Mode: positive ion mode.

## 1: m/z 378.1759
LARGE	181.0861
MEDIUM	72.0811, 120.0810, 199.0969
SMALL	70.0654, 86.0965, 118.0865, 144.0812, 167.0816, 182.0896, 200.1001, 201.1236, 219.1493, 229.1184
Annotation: Composition C16H28NO9+; not identified further. RT 1.4 min.
Peak assignments: 181.0861 C10H13O3+ (C6H15NO6 lost); 199.0969 C10H15O4+ (C6H13NO5 lost)

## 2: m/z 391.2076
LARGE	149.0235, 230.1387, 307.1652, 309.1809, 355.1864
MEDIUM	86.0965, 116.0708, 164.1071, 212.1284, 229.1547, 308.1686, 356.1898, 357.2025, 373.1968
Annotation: Ion C17H31N2O8+, likely [M+H]+ of C17H30N2O8; structure open. RT 1.1 min.
Peak assignments: 86.0965 C5H12N+; 116.0708 C5H10NO2+; 149.0235 C8H5O3+; 164.1071 C10H14NO+; 212.1284 C11H18NO3+ (C6H13NO5 lost); 229.1547 C11H21N2O3+ (C6H10O5 lost); 230.1387 C11H20NO4+ (C6H11NO4 lost); 307.1652 C16H23N2O4+ (CH8O4 lost); 309.1809 C16H25N2O4+ (CH6O4 lost); 355.1864 C17H27N2O6+ (2 H2O lost); 373.1968 C17H29N2O7+ (H2O lost)

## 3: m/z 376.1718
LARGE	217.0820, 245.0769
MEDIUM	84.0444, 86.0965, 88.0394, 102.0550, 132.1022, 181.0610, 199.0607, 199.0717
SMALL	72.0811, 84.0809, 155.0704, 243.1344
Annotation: Ion C15H26N3O8+, likely [M+H]+ of C15H25N3O8; structure open. RT 1.1 min.
Peak assignments: 72.0811 C4H10N+; 84.0444 C4H6NO+; 84.0809 C5H10N+; 86.0965 C5H12N+; 88.0394 C3H6NO2+; 102.0550 C4H8NO2+; 132.1022 C6H14NO2+; 155.0704 C8H11O3+; 181.0610 C8H9N2O3+ (C7H17NO5 lost); 199.0607 C9H11O5+ (C6H15N3O3 lost); 199.0717 C8H11N2O4+ (C7H15NO4 lost); 217.0820 C8H13N2O5+ (C7H13NO3 lost); 243.1344 C11H19N2O4+ (C4H7NO4 lost); 245.0769 C9H13N2O6+ (C6H13NO2 lost)
Chance of each structure for C15H25N3O8 [M+H]+: Asp-Glu-Leu, CC(C)CC(NC(=O)C(CCC(=O)O)NC(=O)C(N)CC(=O)O)C(=O)O 10%; Asp-Glu-Ile, CCC(C)C(NC(=O)C(CCC(=O)O)NC(=O)C(N)CC(=O)O)C(=O)O 7%; Glu-Asp-Ile, CCC(C)C(NC(=O)C(CC(=O)O)NC(=O)C(N)CCC(=O)O)C(=O)O 4%; something else 79%

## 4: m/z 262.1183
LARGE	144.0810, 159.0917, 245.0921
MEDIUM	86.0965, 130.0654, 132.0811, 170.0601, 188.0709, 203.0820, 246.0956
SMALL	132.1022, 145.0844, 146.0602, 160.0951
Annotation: Tentative: Trp-gly (C13H15N3O3, [M+H]+), NC(Cc1c[nH]c2ccccc12)C(=O)NCC(=O)O, or a close isomer. RT 1.2 min.
Peak assignments: 130.0654 C9H8N+ (C4H8N2O3 lost); 132.0811 C9H10N+ (C4H6N2O3 lost); 144.0810 C10H10N+ (C3H6N2O3 lost); 159.0917 C10H11N2+ (C3H5NO3 lost); 170.0601 C11H8NO+ (C2H8N2O2 lost); 203.0820 C11H11N2O2+ (C2H5NO lost); 245.0921 C13H13N2O3+ (NH3 lost)

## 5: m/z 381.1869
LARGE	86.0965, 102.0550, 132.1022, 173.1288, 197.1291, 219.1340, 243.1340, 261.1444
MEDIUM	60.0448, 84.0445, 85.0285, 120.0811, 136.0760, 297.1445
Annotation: Ion C15H29N2O9+, likely [M+H]+ of C15H28N2O9; structure open. RT 0.9 min.
Peak assignments: 60.0448 C2H6NO+; 84.0445 C4H6NO+; 85.0285 C4H5O2+; 86.0965 C5H12N+; 102.0550 C4H8NO2+; 120.0811 C8H10N+; 132.1022 C6H14NO2+; 136.0760 C8H10NO+; 173.1288 C8H17N2O2+; 197.1291 C10H17N2O2+ (C5H12O7 lost); 219.1340 C9H19N2O4+ (C6H10O5 lost); 243.1340 C11H19N2O4+ (C4H10O5 lost); 261.1444 C11H21N2O5+ (C4H8O4 lost); 297.1445 C14H21N2O5+ (CH8O4 lost)

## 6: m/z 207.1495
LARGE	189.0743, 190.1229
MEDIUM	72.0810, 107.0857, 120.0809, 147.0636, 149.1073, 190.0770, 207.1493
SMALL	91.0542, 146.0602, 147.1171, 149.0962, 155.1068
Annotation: Ion C12H19N2O+, likely [M+H]+ of C12H18N2O; structure open. RT 1.1 min.
Peak assignments: 72.0810 C4H10N+ (C8H9NO lost); 91.0542 C7H7+ (C5H12N2O lost); 107.0857 C8H11+ (C4H8N2O lost); 120.0809 C8H10N+ (C4H9NO lost); 147.1171 C11H15+ (CH4N2O lost); 149.0962 C10H13O+ (C2H6N2 lost); 149.1073 C9H13N2+ (C3H6O lost); 190.1229 C12H16NO+ (NH3 lost); 207.1493 precursor
Chance of each structure for C12H18N2O [M+H]+: N-(4-aminobutyl)-2-phenylacetamide, NCCCCNC(=O)Cc1ccccc1 (in silico) 22%; something else 78%

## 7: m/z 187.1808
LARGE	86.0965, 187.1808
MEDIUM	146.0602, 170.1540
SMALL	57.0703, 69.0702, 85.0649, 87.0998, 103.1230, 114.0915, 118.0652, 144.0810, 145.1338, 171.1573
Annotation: Ion C10H23N2O+, likely [M+H]+ of C10H22N2O; structure open. Likely class: Carboximidic acids and derivatives. RT 1.0 min.
Peak assignments: 57.0703 C4H9+ (C6H14N2O lost); 85.0649 C5H9O+ (C5H14N2 lost); 86.0965 C5H12N+ (C5H11NO lost); 103.1230 C5H15N2+ (C5H8O lost); 114.0915 C6H12NO+ (C4H11N lost); 170.1540 C10H20NO+ (NH3 lost); 187.1808 precursor
Chance of each structure for C10H22N2O [M+H]+: C5:0 Cadaverine, CCCCC(=O)NCCCCCN (in silico) 8%; N-(5-aminopentyl)-3-methylbutanamide, CC(C)CC(=O)NCCCCCN (in silico) 4%; something else 88%

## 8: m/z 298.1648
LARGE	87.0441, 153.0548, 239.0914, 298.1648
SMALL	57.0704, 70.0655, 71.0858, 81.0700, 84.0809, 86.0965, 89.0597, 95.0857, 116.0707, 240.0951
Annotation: Ion C15H24NO5+, likely [M]+ of C15H24NO5; structure open. RT 1.3 min.
Peak assignments: 57.0704 C4H9+; 70.0655 C4H8N+; 71.0858 C5H11+; 81.0700 C6H9+; 84.0809 C5H10N+; 86.0965 C5H12N+; 87.0441 C4H7O2+; 89.0597 C4H9O2+; 95.0857 C7H11+; 116.0707 C5H10NO2+ (C10H14O3 lost); 153.0548 C8H9O3+ (C7H15NO2 lost); 239.0914 C12H15O5+ (C3H9N lost); 298.1648 precursor

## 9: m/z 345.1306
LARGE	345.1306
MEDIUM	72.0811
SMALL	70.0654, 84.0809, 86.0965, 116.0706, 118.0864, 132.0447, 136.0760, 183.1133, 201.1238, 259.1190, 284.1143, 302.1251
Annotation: Level 4: C15H16N6O4 | [M+H]+. RT 1.0 min.
Peak assignments: 70.0654 C4H8N+; 72.0811 C4H10N+; 84.0809 C5H10N+; 86.0965 C5H12N+; 116.0706 C5H10NO2+; 118.0864 C5H12NO2+; 132.0447 C8H6NO+; 136.0760 C8H10NO+; 259.1190 C13H15N4O2+ (C2H2N2O2 lost); 284.1143 C14H14N5O2+ (CH3NO2 lost); 302.1251 C14H16N5O3+ (HNCO lost); 345.1306 precursor

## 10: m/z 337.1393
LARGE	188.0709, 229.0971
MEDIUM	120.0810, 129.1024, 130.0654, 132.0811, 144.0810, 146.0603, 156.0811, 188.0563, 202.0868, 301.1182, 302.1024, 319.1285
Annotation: Ion C16H21N2O6+, likely [M+H]+ of C16H20N2O6; structure open. RT 1.0 min.
Peak assignments: 120.0810 C8H10N+; 129.1024 C6H13N2O+; 130.0654 C9H8N+; 132.0811 C9H10N+; 144.0810 C10H10N+ (C6H11NO6 lost); 146.0603 C9H8NO+ (C7H13NO5 lost); 156.0811 C11H10N+ (C5H11NO6 lost); 188.0563 C7H10NO5+ (C9H11NO lost); 188.0709 C11H10NO2+ (C5H11NO4 lost); 202.0868 C12H12NO2+ (C4H9NO4 lost); 229.0971 C13H13N2O2+ (C3H8O4 lost); 301.1182 C16H17N2O4+ (2 H2O lost); 302.1024 C16H16NO5+ (H2O + NH3 lost); 319.1285 C16H19N2O5+ (H2O lost)

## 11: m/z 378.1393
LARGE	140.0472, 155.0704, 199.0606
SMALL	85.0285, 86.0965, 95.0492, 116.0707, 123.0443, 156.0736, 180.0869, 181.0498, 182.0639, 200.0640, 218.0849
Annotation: Composition C15H24NO10+; not identified further. RT 0.9 min.
Peak assignments: 85.0285 C4H5O2+; 95.0492 C6H7O+; 123.0443 C7H7O2+; 140.0472 C7H8O3+•; 155.0704 C8H11O3+; 180.0869 C6H14NO5+ (C9H10O5 lost); 181.0498 C9H9O4+ (C6H15NO6 lost); 199.0606 C9H11O5+ (C6H13NO5 lost)

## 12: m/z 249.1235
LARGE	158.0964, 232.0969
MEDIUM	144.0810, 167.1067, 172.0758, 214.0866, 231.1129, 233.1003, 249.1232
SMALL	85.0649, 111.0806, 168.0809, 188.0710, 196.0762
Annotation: Ion C13H17N2O3+, likely [M+H]+ of C13H16N2O3; structure open. RT 1.2 min.
Peak assignments: 85.0649 C5H9O+ (C8H8N2O2 lost); 111.0806 C7H11O+ (C6H6N2O2 lost); 144.0810 C10H10N+ (C3H7NO3 lost); 158.0964 C11H12N+ (C2H5NO3 lost); 167.1067 C10H15O2+ (C3H2N2O lost); 168.0809 C12H10N+ (CH7NO3 lost); 172.0758 C11H10NO+ (C2H7NO2 lost); 188.0710 C11H10NO2+ (C2H7NO lost); 196.0762 C13H10NO+ (2 H2O + NH3 lost); 214.0866 C13H12NO2+ (H2O + NH3 lost); 231.1129 C13H15N2O2+ (H2O lost); 232.0969 C13H14NO3+ (NH3 lost); 249.1232 precursor
Chance of each structure for C13H16N2O3 [M+H]+: 2-amino-3-[2-(2-hydroxyethyl)-1H-indol-3-yl]propanoic acid, NC(Cc1c(CCO)[nH]c2ccccc12)C(=O)O 19%; NC(CC12OCCC1Nc1ccccc12)C(=O)O 3%; NC(CC12CCOC1Nc1ccccc12)C(=O)O 3%; something else 75%

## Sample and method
Source: Homo sapiens
MS platform: Q Exactive
Study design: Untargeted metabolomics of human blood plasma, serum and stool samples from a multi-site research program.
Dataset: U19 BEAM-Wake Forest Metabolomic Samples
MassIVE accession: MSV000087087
